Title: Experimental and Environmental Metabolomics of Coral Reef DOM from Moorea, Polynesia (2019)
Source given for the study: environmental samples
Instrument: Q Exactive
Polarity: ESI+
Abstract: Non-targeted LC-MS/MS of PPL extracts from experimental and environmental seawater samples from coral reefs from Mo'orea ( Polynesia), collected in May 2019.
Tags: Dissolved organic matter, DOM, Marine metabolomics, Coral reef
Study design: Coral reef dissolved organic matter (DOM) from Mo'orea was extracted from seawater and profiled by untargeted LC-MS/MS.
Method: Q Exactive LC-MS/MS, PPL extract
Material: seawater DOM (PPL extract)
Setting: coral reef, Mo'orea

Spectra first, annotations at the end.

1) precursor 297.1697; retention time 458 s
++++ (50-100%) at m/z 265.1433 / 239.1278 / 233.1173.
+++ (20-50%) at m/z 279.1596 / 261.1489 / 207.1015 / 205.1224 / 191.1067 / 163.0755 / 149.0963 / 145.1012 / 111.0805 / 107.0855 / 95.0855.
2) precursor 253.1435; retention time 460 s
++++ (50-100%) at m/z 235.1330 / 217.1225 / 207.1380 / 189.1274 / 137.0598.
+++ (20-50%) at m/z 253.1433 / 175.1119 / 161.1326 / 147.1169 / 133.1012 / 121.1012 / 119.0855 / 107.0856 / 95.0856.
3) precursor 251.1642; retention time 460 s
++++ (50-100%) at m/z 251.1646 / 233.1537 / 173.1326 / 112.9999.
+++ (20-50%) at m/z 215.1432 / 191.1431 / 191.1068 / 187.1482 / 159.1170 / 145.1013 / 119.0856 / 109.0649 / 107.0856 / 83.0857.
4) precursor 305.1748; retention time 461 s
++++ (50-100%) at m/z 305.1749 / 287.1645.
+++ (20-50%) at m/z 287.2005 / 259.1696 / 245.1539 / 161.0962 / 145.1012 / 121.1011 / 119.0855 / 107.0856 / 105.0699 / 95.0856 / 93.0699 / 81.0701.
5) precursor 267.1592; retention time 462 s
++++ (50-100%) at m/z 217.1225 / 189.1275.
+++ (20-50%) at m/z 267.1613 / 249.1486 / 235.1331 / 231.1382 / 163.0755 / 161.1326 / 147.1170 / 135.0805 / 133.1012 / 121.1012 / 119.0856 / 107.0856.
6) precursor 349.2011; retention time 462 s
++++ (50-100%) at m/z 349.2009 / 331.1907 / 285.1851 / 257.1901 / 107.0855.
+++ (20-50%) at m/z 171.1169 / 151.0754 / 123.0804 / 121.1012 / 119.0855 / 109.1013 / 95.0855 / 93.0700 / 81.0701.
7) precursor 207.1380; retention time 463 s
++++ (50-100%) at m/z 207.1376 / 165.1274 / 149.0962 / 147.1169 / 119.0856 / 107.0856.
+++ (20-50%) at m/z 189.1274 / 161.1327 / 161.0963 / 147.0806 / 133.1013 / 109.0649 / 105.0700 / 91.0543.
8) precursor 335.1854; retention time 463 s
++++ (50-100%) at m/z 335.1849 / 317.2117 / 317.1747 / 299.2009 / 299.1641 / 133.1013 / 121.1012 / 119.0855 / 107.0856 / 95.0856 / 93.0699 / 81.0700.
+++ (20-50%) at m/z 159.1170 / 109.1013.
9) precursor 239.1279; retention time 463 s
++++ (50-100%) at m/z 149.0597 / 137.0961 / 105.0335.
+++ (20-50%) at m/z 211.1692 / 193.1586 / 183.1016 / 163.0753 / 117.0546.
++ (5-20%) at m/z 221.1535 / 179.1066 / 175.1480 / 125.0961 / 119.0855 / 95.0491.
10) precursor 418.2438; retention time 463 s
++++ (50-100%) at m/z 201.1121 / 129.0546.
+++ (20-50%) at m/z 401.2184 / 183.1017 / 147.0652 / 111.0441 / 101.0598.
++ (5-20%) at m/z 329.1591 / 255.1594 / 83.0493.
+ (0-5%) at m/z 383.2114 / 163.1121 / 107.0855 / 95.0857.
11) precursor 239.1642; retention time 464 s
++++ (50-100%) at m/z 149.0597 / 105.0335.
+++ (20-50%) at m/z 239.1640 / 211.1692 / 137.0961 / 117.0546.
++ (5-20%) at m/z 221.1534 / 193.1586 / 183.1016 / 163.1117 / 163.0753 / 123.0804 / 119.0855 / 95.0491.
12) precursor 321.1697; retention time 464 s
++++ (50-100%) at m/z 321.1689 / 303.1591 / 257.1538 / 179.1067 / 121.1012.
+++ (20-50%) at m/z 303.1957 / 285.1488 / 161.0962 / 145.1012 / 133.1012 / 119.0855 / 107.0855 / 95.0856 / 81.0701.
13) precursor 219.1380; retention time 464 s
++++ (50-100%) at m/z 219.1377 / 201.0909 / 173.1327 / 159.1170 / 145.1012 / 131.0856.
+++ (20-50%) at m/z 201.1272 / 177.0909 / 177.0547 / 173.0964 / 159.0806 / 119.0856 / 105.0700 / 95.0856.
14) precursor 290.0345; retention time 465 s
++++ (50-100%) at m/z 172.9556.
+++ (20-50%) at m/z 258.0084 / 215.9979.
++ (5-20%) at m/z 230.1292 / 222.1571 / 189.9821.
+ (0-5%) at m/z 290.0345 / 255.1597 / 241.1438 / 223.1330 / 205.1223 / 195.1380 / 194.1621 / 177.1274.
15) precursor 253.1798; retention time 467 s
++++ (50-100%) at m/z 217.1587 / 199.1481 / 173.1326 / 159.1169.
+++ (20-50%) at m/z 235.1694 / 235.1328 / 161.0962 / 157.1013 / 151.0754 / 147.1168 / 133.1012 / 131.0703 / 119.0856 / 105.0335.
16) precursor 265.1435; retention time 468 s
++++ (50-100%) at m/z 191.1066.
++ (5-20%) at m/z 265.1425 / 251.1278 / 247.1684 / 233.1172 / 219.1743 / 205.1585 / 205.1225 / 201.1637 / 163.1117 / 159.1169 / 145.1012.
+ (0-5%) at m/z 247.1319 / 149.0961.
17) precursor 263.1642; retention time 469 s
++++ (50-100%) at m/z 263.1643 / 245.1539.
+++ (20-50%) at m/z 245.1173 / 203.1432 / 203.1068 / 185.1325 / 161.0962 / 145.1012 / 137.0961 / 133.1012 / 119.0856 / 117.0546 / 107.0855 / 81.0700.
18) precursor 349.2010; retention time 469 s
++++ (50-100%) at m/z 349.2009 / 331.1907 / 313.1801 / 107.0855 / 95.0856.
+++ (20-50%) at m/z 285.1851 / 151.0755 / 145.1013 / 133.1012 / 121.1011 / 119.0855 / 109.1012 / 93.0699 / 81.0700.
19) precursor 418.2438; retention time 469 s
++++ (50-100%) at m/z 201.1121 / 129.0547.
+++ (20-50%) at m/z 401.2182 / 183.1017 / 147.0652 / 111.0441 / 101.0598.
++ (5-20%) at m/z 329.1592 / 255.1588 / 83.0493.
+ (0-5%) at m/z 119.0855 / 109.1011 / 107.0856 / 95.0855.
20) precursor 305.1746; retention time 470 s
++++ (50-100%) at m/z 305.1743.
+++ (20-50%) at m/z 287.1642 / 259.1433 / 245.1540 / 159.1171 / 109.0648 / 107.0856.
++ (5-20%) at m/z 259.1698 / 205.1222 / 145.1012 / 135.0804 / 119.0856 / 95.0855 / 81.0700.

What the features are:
1 (297.1697): C16H25O5+; most likely C16H24O5 as [M+H]+. No structure assigned. Confidence 0.82.
Fragment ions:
  279.1596 C16H23O4+ loss of H2O
  265.1433 C15H21O4+ loss of CH4O
  261.1489 C16H21O3+ loss of 2 H2O
  239.1278 C13H19O4+ loss of C3H6O
  233.1173 C14H17O3+ loss of C2H8O2
  207.1015 C12H15O3+ loss of C4H10O2
  205.1224 C13H17O2+ loss of C3H8O3
  191.1067 C12H15O2+
  163.0755 C10H11O2+
  149.0963 C10H13O+
  145.1012 C11H13+
  111.0805 C7H11O+
  107.0855 C8H11+
  95.0855 C7H11+
2 (253.1435): C14H21O4+; most likely C14H20O4 as [M+H]+. No structure assigned.
Fragment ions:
  253.1433 precursor
  235.1330 C14H19O3+ loss of H2O
  217.1225 C14H17O2+ loss of 2 H2O
  207.1380 C13H19O2+ loss of CH2O2
  189.1274 C13H17O+ loss of CH2O2 + H2O
  175.1119 C12H15O+ loss of C2H6O3
  161.1326 C12H17+ loss of C2H4O4
  147.1169 C11H15+
  137.0598 C8H9O2+
  133.1012 C10H13+
  119.0855 C9H11+
  107.0856 C8H11+
  95.0856 C7H11+
3 (251.1642): C15H23O3+; most likely C15H22O3 as [M+H]+. No structure assigned.
Fragment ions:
  251.1646 precursor
  233.1537 C15H21O2+ loss of H2O
  215.1432 C15H19O+ loss of 2 H2O
  191.1431 C13H19O+ loss of C2H4O2
  191.1068 C12H15O2+ loss of C3H8O
  187.1482 C14H19+ loss of CH2O2 + H2O
  173.1326 C13H17+ loss of C2H6O3
  159.1170 C12H15+ loss of C3H8O3
  145.1013 C11H13+
  119.0856 C9H11+
  109.0649 C7H9O+
  107.0856 C8H11+
  83.0857 C6H11+
4 (305.1748): The ion is C18H25O4+. Confidence 1.00.
Fragment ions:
  305.1749 precursor
  287.1645 C18H23O3+ loss of H2O
  259.1696 C17H23O2+ loss of CH2O2
  245.1539 C16H21O2+ loss of C2H4O2
  161.0962 C11H13O+
  145.1012 C11H13+
  119.0855 C9H11+
  107.0856 C8H11+
  105.0699 C8H9+
  95.0856 C7H11+
  93.0699 C7H9+
  81.0701 C6H9+
5 (267.1592): The ion is C15H23O4+.
Fragment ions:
  267.1613 precursor
  249.1486 C15H21O3+ loss of H2O
  235.1331 C14H19O3+ loss of CH4O
  231.1382 C15H19O2+ loss of 2 H2O
  217.1225 C14H17O2+ loss of CH6O2
  189.1275 C13H17O+ loss of C2H6O3
  163.0755 C10H11O2+
  161.1326 C12H17+
  147.1170 C11H15+
  135.0805 C9H11O+
  133.1012 C10H13+
  119.0856 C9H11+
  107.0856 C8H11+
6 (349.2011): C20H29O5+; most likely C20H28O5 as [M+H]+. No structure assigned. Confidence 0.83.
Fragment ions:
  349.2009 precursor
  331.1907 C20H27O4+ loss of H2O
  285.1851 C19H25O2+ loss of CH2O2 + H2O
  257.1901 C18H25O+ loss of C2H4O4
  171.1169 C13H15+
  151.0754 C9H11O2+
  123.0804 C8H11O+
  119.0855 C9H11+
  109.1013 C8H13+
  107.0855 C8H11+
  95.0855 C7H11+
  93.0700 C7H9+
  81.0701 C6H9+
7 (207.1380): The ion is C13H19O2+.
Fragment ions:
  207.1376 precursor
  189.1274 C13H17O+ loss of H2O
  165.1274 C11H17O+ loss of C2H2O
  161.1327 C12H17+ loss of CH2O2
  161.0963 C11H13O+ loss of C2H6O
  149.0962 C10H13O+ loss of C3H6O
  147.1169 C11H15+ loss of C2H4O2
  147.0806 C10H11O+ loss of C3H8O
  133.1013 C10H13+ loss of C3H6O2
  119.0856 C9H11+ loss of C4H8O2
  109.0649 C7H9O+ loss of C6H10O
  107.0856 C8H11+
  105.0700 C8H9+
  91.0543 C7H7+
8 (335.1854): The ion is C19H27O5+.
Fragment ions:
  335.1849 precursor
  317.1747 C19H25O4+ loss of H2O
  299.1641 C19H23O3+ loss of 2 H2O
  159.1170 C12H15+
  133.1013 C10H13+
  119.0855 C9H11+
  109.1013 C8H13+
  107.0856 C8H11+
  95.0856 C7H11+
  93.0699 C7H9+
  81.0700 C6H9+
9 (239.1279): C13H19O4+; most likely C13H18O4 as [M+H]+. No structure assigned. Class: Benzene and substituted derivatives. Confidence 0.95.
Fragment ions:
  183.1016 C10H15O3+ loss of C3H4O
  179.1066 C11H15O2+ loss of C2H4O2
  163.0753 C10H11O2+ loss of C3H8O2
  149.0597 C9H9O2+ loss of C4H10O2
  137.0961 C9H13O+
  125.0961 C8H13O+
  119.0855 C9H11+
  117.0546 C5H9O3+
  105.0335 C7H5O+
  95.0491 C6H7O+
10 (418.2438): The ion is C20H36NO8+. Confidence 1.00.
Fragment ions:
  329.1591 C16H25O7+ loss of C4H11NO
  255.1594 C14H23O4+
  201.1121 C10H17O4+
  183.1017 C10H15O3+
  147.0652 C6H11O4+
  129.0546 C6H9O3+
  111.0441 C6H7O2+
  107.0855 C8H11+
  101.0598 C5H9O2+
  95.0857 C7H11+
  83.0493 C5H7O+
11 (239.1642): The ion is C14H23O3+.
Fragment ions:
  239.1640 precursor
  221.1534 C14H21O2+ loss of H2O
  211.1692 C13H23O2+ loss of CO
  193.1586 C13H21O+ loss of CH2O2
  183.1016 C10H15O3+ loss of C4H8
  163.1117 C11H15O+ loss of C3H8O2
  137.0961 C9H13O+
  123.0804 C8H11O+
  119.0855 C9H11+
  117.0546 C5H9O3+
  105.0335 C7H5O+
  95.0491 C6H7O+
12 (321.1697): C18H25O5+; most likely C18H24O5 as [M+H]+. No structure assigned.
Fragment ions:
  321.1689 precursor
  303.1591 C18H23O4+ loss of H2O
  285.1488 C18H21O3+ loss of 2 H2O
  257.1538 C17H21O2+ loss of CH2O2 + H2O
  179.1067 C11H15O2+
  161.0962 C11H13O+
  145.1012 C11H13+
  133.1012 C10H13+
  119.0855 C9H11+
  107.0855 C8H11+
  95.0856 C7H11+
  81.0701 C6H9+
13 (219.1380): The ion is C14H19O2+. Confidence 1.00.
Fragment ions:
  219.1377 precursor
  201.1272 C14H17O+ loss of H2O
  177.0909 C11H13O2+ loss of C3H6
  173.1327 C13H17+ loss of CH2O2
  173.0964 C12H13O+ loss of C2H6O
  159.1170 C12H15+ loss of C2H4O2
  159.0806 C11H11O+ loss of C3H8O
  145.1012 C11H13+ loss of C3H6O2
  131.0856 C10H11+ loss of C4H8O2
  119.0856 C9H11+
  105.0700 C8H9+
  95.0856 C7H11+
14 (290.0345): C12H14Cl2NO3+; most likely C12H13Cl2NO3 as [M+H]+. No structure assigned.
Possible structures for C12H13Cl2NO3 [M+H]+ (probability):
  methyl 3-[(2,4-dichlorobenzoyl)amino]butanoate, COC(=O)CC(C)NC(=O)c1ccc(Cl)cc1Cl: 0.11
  methyl 3-[(2,6-dichlorobenzoyl)amino]butanoate, COC(=O)CC(C)NC(=O)c1c(Cl)cccc1Cl: 0.09
  other: 0.80
Fragment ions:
  290.0345 precursor
  258.0084 C11H10Cl2NO2+ loss of CH4O
  215.9979 C9H8Cl2NO+ loss of C3H6O2
  189.9821 C7H6Cl2NO+
  172.9556 C7H3Cl2O+
15 (253.1798): C15H25O3+; most likely C15H24O3 as [M+H]+. No structure assigned.
Fragment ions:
  235.1694 C15H23O2+ loss of H2O
  217.1587 C15H21O+ loss of 2 H2O
  199.1481 C15H19+ loss of 3 H2O
  173.1326 C13H17+ loss of C2H8O3
  159.1169 C12H15+ loss of C3H10O3
  157.1013 C12H13+ loss of C3H12O3
  151.0754 C9H11O2+
  147.1168 C11H15+
  133.1012 C10H13+
  131.0703 C6H11O3+
  119.0856 C9H11+
  105.0335 C7H5O+
16 (265.1435): The ion is C15H21O4+.
Fragment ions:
  265.1425 precursor
  251.1278 C14H19O4+ loss of CH2
  233.1172 C14H17O3+ loss of CH4O
  205.1225 C13H17O2+ loss of C2H4O2
  191.1066 C12H15O2+ loss of C3H6O2
  163.1117 C11H15O+
  159.1169 C12H15+
  145.1012 C11H13+
17 (263.1642): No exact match. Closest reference: Damsin, C=C1C(=O)OC2C1CCC(C)C1CCC(=O)C12C ([M+H]+ 249.1485), shifted by +14.0157 (+CH2). (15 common, 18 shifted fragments) Likely C16H22O3, observed as [M+H]+. Treat the relationship as a lead only.
Fragment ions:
  263.1643 precursor
  245.1539 C16H21O2+ loss of H2O
  203.1432 C14H19O+ loss of C2H4O2
  203.1068 C13H15O2+ loss of C3H8O
  185.1325 C14H17+ loss of C2H6O3
  161.0962 C11H13O+
  145.1012 C11H13+
  137.0961 C9H13O+
  133.1012 C10H13+
  119.0856 C9H11+
  107.0855 C8H11+
  81.0700 C6H9+
18 (349.2010): C20H29O5+; most likely C20H28O5 as [M+H]+. No structure assigned. Confidence 0.88.
Fragment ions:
  349.2009 precursor
  331.1907 C20H27O4+ loss of H2O
  313.1801 C20H25O3+ loss of 2 H2O
  285.1851 C19H25O2+ loss of CH2O2 + H2O
  151.0755 C9H11O2+
  145.1013 C11H13+
  133.1012 C10H13+
  119.0855 C9H11+
  109.1012 C8H13+
  107.0855 C8H11+
  95.0856 C7H11+
  93.0699 C7H9+
  81.0700 C6H9+
19 (418.2438): The ion is C20H36NO8+.
Fragment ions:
  401.2182 C20H33O8+ loss of NH3
  329.1592 C16H25O7+ loss of C4H11NO
  255.1588 C14H23O4+
  201.1121 C10H17O4+
  183.1017 C10H15O3+
  147.0652 C6H11O4+
  129.0547 C6H9O3+
  111.0441 C6H7O2+
  109.1011 C8H13+
  107.0856 C8H11+
  101.0598 C5H9O2+
  95.0855 C7H11+
  83.0493 C5H7O+
20 (305.1746): The ion is C18H25O4+. Confidence 1.00.
Fragment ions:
  305.1743 precursor
  287.1642 C18H23O3+ loss of H2O
  259.1698 C17H23O2+ loss of CH2O2
  245.1540 C16H21O2+ loss of C2H4O2
  205.1222 C13H17O2+
  159.1171 C12H15+
  145.1012 C11H13+
  135.0804 C9H11O+
  119.0856 C9H11+
  109.0648 C7H9O+
  107.0856 C8H11+
  95.0855 C7H11+
  81.0700 C6H9+
